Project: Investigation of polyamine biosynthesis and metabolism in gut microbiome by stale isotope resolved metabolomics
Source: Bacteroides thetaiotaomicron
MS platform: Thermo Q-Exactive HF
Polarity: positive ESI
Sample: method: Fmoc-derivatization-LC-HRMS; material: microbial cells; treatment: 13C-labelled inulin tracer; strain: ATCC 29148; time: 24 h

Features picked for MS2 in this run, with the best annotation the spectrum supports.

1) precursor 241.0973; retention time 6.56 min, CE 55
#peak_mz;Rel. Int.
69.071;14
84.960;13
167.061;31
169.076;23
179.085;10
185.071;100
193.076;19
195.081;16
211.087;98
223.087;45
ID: Ion C14H13N2O2+, likely [M+H]+ of C14H12N2O2; structure open. (p = 0.98).
Peak formulas, by exact mass: m/z 223.087 C14H11N2O+ | m/z 211.087 C13H11N2O+ | m/z 193.076 C13H9N2+ | m/z 185.071 C11H9N2O+ | m/z 169.076 C11H9N2+ | m/z 167.061 C11H7N2+
Candidates for C14H12N2O2 [M+H]+, with the chance of each: 3-hydroxy-1-(9H-pyrido[3,4-b]indol-1-yl)propan-1-one, O=C(CCO)c1nccc2c1[nH]c1ccccc12 (in silico) 0.18 | other 0.82

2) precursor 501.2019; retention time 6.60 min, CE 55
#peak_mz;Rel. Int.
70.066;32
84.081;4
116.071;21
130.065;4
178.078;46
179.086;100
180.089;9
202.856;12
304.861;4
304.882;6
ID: Ion C29H29N2O6+, likely [M+H]+ of C29H28N2O6; structure open. (p = 0.93).
Peak formulas, by exact mass: m/z 179.086 C14H11+ | m/z 178.078 C14H10+• | m/z 116.071 C5H10NO2+ | m/z 84.081 C5H10N+ | m/z 70.066 C4H8N+
Candidates for C29H28N2O6 [M+H]+, with the chance of each: O=C(NC(Cc1ccc(O)cc1)C(=O)N1CCCC1C(=O)O)OCC1c2ccccc2-c2ccccc21 (in silico) 0.19 | other 0.81

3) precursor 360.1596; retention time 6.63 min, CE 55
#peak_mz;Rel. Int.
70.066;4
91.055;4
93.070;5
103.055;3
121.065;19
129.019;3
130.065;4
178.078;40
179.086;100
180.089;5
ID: The ion is C23H22NO3+. (p = 0.96).
Peak formulas, by exact mass: m/z 179.086 C14H11+ | m/z 178.078 C14H10+• | m/z 121.065 C8H9O+ | m/z 93.070 C7H9+ | m/z 91.055 C7H7+

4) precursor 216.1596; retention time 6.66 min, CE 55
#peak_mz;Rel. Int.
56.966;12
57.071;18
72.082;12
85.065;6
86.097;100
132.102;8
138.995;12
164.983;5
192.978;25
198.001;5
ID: Ion C11H22NO3+, likely [M+H]+ of C11H21NO3; structure open. Class: Carboxylic acids and derivatives. (p = 0.99).
Peak formulas, by exact mass: m/z 132.102 C6H14NO2+ | m/z 86.097 C5H12N+ | m/z 85.065 C5H9O+ | m/z 72.082 C4H10N+ | m/z 57.071 C4H9+

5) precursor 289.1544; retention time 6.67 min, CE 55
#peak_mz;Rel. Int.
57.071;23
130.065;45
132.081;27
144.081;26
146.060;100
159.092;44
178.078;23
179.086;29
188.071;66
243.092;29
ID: Ion C16H21N2O3+, likely [M+H]+ of C16H20N2O3; structure open. (p = 0.91).
Peak formulas, by exact mass: m/z 188.071 C11H10NO2+ | m/z 179.086 C14H11+ | m/z 178.078 C14H10+• | m/z 159.092 C10H11N2+ | m/z 146.060 C9H8NO+ | m/z 144.081 C10H10N+ | m/z 132.081 C9H10N+ | m/z 130.065 C9H8N+ | m/z 57.071 C4H9+
Candidates for C16H20N2O3 [M+H]+, with the chance of each: Trp-C5:0, CCCCC(=O)NC(Cc1c[nH]c2ccccc12)C(=O)O 0.27 | other 0.73

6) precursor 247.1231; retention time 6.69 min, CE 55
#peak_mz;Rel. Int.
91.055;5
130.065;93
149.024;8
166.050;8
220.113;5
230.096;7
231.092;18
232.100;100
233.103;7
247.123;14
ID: Ion C17H15N2+, likely [M+H]+ of C17H14N2; structure open. (p = 0.99).
Peak formulas, by exact mass: m/z 247.123 C17H15N2+ precursor | m/z 232.100 C16H12N2+• | m/z 231.092 C16H11N2+ | m/z 230.096 C17H12N+ | m/z 220.113 C16H14N+ | m/z 130.065 C9H8N+ | m/z 91.055 C7H7+
Candidates for C17H14N2 [M+H]+, with the chance of each: 3-(1H-indol-3-yl)-2-methyl-1H-indole, Cc1[nH]c2ccccc2c1-c1c[nH]c2ccccc12 0.13 | 2-(1H-indol-2-yl)-3-methyl-1H-indole, Cc1c(-c2cc3ccccc3[nH]2)[nH]c2ccccc12 0.03 | 3-(1H-indol-3-yl)-7-methyl-1H-indole, Cc1cccc2c(-c3c[nH]c4ccccc34)c[nH]c12 0.03 | other 0.81

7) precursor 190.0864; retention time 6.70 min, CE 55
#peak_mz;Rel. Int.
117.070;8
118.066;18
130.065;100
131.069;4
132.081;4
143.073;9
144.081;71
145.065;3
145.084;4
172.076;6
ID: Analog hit: 2-hydroxy-3-(1H-indol-3-yl)butanoic acid | CC(c1c[nH]c2ccccc12)C(O)C(=O)O | [M+H]+ | delta -30.0106 | -CH2O. Ion C11H12NO2+, neutral C11H11NO2. Treat the relationship as a lead only.
Peak formulas, by exact mass: m/z 172.076 C11H10NO+ | m/z 144.081 C10H10N+ | m/z 132.081 C9H10N+ | m/z 130.065 C9H8N+ | m/z 118.066 C8H8N+

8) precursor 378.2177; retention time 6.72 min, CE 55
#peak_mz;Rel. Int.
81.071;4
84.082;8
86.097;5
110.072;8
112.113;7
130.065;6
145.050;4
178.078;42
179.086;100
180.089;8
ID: Level 4: C23H27N3O2 | [M+H]+.
Peak formulas, by exact mass: m/z 179.086 C14H11+ | m/z 178.078 C14H10+• | m/z 130.065 C9H8N+ | m/z 112.113 C7H14N+ | m/z 110.072 C5H8N3+ | m/z 86.097 C5H12N+ | m/z 84.082 C5H10N+

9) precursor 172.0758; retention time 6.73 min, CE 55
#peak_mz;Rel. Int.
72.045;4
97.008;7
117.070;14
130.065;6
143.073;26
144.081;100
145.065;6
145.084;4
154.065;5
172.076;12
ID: The ion is C11H10NO+. (p = 1.00).
Peak formulas, by exact mass: m/z 172.076 C11H10NO+ precursor | m/z 154.065 C11H8N+ | m/z 145.065 C10H9O+ | m/z 144.081 C10H10N+ | m/z 143.073 C10H9N+• | m/z 130.065 C9H8N+ | m/z 117.070 C9H9+
Candidates for C11H9NO [M+H]+, with the chance of each: 2-(1H-indol-3-yl)prop-2-enal, C=C(C=O)c1c[nH]c2ccccc12 0.34 | other 0.66

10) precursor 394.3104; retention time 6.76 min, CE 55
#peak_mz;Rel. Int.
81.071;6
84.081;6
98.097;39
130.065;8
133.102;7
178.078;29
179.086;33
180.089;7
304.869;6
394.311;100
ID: Ion C27H40NO+, likely [M+H]+ of C27H39NO; structure open. (p = 0.78).
Peak formulas, by exact mass: m/z 394.311 C27H40NO+ precursor | m/z 179.086 C14H11+ | m/z 178.078 C14H10+• | m/z 133.102 C10H13+ | m/z 130.065 C9H8N+ | m/z 98.097 C6H12N+ | m/z 84.081 C5H10N+ | m/z 81.071 C6H9+

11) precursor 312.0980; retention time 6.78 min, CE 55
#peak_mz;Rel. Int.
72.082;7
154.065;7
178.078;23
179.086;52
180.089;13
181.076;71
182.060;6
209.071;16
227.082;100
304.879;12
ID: Ion C16H14N3O4+, likely [M+H]+ of C16H13N3O4; structure open. (p = 0.96).
Peak formulas, by exact mass: m/z 227.082 C13H11N2O2+ | m/z 209.071 C13H9N2O+ | m/z 182.060 C12H8NO+ | m/z 181.076 C12H9N2+ | m/z 179.086 C14H11+ | m/z 178.078 C14H10+• | m/z 154.065 C11H8N+
Candidates for C16H13N3O4 [M+H]+, with the chance of each: CC(=O)c1nc(C(=O)NCC(=O)O)cc2c1[nH]c1ccccc12 (in silico) 0.17 | other 0.83

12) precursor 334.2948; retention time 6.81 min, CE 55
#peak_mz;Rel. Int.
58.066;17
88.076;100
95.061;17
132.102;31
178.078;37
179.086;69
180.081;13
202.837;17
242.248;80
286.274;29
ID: The ion is C18H40NO4+. (p = 0.94).
Peak formulas, by exact mass: m/z 286.274 C17H36NO2+ | m/z 242.248 C15H32NO+ | m/z 132.102 C6H14NO2+ | m/z 88.076 C4H10NO+ | m/z 58.066 C3H8N+
